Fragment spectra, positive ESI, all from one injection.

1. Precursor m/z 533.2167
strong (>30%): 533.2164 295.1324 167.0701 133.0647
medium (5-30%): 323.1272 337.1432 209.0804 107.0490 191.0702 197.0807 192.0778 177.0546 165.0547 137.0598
Level 4: C31H33O8+. It comes off at 341 s.
Assigned peaks: m/z 107.0490 C7H7O+ | m/z 133.0647 C9H9O+ | m/z 137.0598 C8H9O2+ | m/z 165.0547 C9H9O3+ | m/z 167.0701 C9H11O3+ | m/z 177.0546 C10H9O3+ | m/z 191.0702 C11H11O3+ | m/z 192.0778 C11H12O3+• | m/z 197.0807 C10H13O4+ | m/z 209.0804 C11H13O4+ | m/z 295.1324 C19H19O3+ | m/z 323.1272 C20H19O4+ | m/z 337.1432 C21H21O4+ loss of C10H12O4 | m/z 533.2164 C31H33O8+ precursor

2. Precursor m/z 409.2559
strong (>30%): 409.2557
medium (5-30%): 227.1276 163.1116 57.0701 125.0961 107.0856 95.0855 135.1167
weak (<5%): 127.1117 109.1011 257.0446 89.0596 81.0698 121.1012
Likely formula C21H38O6 ([M+Na]+, ion C21H38NaO6+). Likely class: Fatty Acyls. Another ion of the same compound would help confirm this. (p = 0.92). It comes off at 397 s.
Assigned peaks: m/z 57.0701 C4H9+ | m/z 81.0698 C6H9+ | m/z 95.0855 C7H11+ | m/z 107.0856 C8H11+ | m/z 109.1011 C8H13+ | m/z 121.1012 C9H13+ | m/z 125.0961 C8H13O+ | m/z 127.1117 C8H15O+ | m/z 135.1167 C10H15+ | m/z 163.1116 C11H15O+ | m/z 227.1276 C12H19O4+ loss of C9H19NaO2 | m/z 409.2557 C21H38NaO6+ precursor

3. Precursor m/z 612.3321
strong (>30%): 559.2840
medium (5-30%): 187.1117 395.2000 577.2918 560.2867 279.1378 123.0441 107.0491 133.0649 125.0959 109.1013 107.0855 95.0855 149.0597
Likely formula C38H42O6 ([M+NH4]+, ion C38H46NO6+). (p = 0.93). It comes off at 388 s.
Assigned peaks: m/z 95.0855 C7H11+ | m/z 107.0491 C7H7O+ | m/z 107.0855 C8H11+ | m/z 109.1013 C8H13+ | m/z 123.0441 C7H7O2+ | m/z 125.0959 C8H13O+ | m/z 133.0649 C9H9O+ | m/z 149.0597 C9H9O2+ | m/z 187.1117 C13H15O+ | m/z 279.1378 C19H19O2+ | m/z 395.2000 C28H27O2+ | m/z 559.2840 C38H39O4+ loss of 2 H2O + NH3

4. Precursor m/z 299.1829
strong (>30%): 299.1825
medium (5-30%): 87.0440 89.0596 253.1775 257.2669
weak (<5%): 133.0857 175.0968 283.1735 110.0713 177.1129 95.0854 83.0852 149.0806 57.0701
Likely formula C14H28O5 ([M+Na]+, ion C14H28NaO5+). Another ion of the same compound would help confirm this. (p = 0.90). It comes off at 624 s.
Assigned peaks: m/z 57.0701 C4H9+ | m/z 83.0852 C6H11+ | m/z 87.0440 C4H7O2+ | m/z 89.0596 C4H9O2+ | m/z 95.0854 C7H11+ | m/z 133.0857 C6H13O3+ loss of C8H15NaO2 | m/z 149.0806 C6H13O4+ loss of C8H15NaO | m/z 175.0968 C8H15O4+ loss of C6H13NaO | m/z 177.1129 C8H17O4+ loss of C6H11NaO | m/z 253.1775 C13H26NaO3+ loss of CH2O2 | m/z 299.1825 C14H28NaO5+ precursor

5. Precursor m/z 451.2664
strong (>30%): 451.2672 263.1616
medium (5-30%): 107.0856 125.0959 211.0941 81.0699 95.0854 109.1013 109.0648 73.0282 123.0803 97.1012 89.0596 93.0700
Ion formula C23H40NaO7+; adduct and structure open. Another ion of the same compound would help confirm this. (p = 0.93). It comes off at 356 s.
Assigned peaks: m/z 73.0282 C3H5O2+ | m/z 81.0699 C6H9+ | m/z 89.0596 C4H9O2+ | m/z 93.0700 C7H9+ | m/z 95.0854 C7H11+ | m/z 97.1012 C7H13+ | m/z 107.0856 C8H11+ | m/z 109.0648 C7H9O+ | m/z 109.1013 C8H13+ | m/z 123.0803 C8H11O+ | m/z 125.0959 C8H13O+ | m/z 211.0941 C9H16NaO4+ | m/z 263.1616 C14H24NaO3+ loss of C9H16O4 | m/z 451.2672 C23H40NaO7+ precursor

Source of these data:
Source given for the study: built environment
Instrument: Q Exactive
Study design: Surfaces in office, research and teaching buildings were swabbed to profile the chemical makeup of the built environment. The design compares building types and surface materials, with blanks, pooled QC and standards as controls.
Sample: method: C18 positive ESI Q Exactive Plus; setting: research building; surface location: MensRestroom_DoorHandle; extract: 50% ethanol; material: metal surface swab
Project: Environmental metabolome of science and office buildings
